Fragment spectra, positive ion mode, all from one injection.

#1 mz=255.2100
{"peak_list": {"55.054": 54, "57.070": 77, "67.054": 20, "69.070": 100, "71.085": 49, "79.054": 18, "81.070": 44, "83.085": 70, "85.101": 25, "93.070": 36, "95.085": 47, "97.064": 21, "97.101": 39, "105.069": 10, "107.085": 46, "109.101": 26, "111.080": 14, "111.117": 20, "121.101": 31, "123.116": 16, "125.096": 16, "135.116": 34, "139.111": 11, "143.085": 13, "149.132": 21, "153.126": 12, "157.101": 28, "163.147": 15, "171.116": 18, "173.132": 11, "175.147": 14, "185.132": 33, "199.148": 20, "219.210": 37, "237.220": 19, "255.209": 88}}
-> Ion formula probably C19H27+. (p = 0.69). Retention time: 8.6 min.

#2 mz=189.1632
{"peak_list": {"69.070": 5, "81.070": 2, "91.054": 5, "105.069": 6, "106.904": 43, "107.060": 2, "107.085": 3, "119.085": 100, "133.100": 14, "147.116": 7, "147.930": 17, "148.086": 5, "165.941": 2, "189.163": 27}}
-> The ion is C14H21+. (p = 1.00). Retention time: 8.6 min.

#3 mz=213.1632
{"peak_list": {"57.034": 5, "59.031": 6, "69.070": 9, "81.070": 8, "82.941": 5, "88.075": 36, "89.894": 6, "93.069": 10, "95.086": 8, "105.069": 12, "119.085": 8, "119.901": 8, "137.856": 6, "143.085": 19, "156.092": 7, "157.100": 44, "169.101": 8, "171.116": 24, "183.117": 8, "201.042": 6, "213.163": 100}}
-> The ion is C16H21+. (p = 0.97). Retention time: 8.6 min.

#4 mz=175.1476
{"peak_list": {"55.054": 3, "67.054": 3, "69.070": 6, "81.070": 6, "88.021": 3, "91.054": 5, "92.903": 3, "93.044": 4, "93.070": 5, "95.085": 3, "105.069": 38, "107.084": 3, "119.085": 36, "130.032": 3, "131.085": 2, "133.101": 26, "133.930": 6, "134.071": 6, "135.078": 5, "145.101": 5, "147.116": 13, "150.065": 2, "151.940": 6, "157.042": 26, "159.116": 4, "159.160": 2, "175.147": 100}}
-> The ion is C13H19+. (p = 1.00). Retention time: 8.6 min.
Structure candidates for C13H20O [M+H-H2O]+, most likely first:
2,5,5-trimethyl-1,3,6,7-tetrahydronaphthalen-2-ol, CC1(O)CC=C2C(=CCCC2(C)C)C1 0.11
C=C(C)C1CC=C(C)C(O)(C=CC)C1 0.05
something else 0.84

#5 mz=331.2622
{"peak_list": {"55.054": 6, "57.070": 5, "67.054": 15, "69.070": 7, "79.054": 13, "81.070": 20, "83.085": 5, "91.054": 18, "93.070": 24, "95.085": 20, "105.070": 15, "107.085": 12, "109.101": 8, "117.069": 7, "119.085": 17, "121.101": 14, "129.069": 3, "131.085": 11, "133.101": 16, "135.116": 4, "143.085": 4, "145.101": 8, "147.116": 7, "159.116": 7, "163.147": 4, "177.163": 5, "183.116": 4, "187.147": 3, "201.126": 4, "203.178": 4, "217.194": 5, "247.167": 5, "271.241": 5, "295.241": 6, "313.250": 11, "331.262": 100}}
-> The ion is C22H35O2+. Class: Fatty Acyls. (p = 1.00). Retention time: 8.7 min.

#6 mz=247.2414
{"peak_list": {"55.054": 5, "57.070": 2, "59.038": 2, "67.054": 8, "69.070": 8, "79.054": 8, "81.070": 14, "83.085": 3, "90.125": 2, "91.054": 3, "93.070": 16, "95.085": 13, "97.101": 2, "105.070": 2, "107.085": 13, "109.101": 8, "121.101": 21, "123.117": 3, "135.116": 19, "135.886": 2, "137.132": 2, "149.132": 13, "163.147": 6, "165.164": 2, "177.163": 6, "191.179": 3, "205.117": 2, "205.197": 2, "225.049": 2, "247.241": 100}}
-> The ion is C18H31+. (p = 1.00). Retention time: 9.0 min.

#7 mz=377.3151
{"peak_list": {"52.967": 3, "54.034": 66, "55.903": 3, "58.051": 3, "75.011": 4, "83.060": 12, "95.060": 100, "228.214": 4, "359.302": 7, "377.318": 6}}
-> The ion is C23H41N2O2+. (p = 0.94). Retention time: 9.0 min.
Structure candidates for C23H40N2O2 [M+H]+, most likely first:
12-hydroxy-N-pyridin-4-yloctadecanamide, CCCCCCC(O)CCCCCCCCCCC(=O)Nc1ccncc1 0.42
something else 0.58

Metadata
Sample origin: Mus musculus
Acquired on: Q Exactive
Project: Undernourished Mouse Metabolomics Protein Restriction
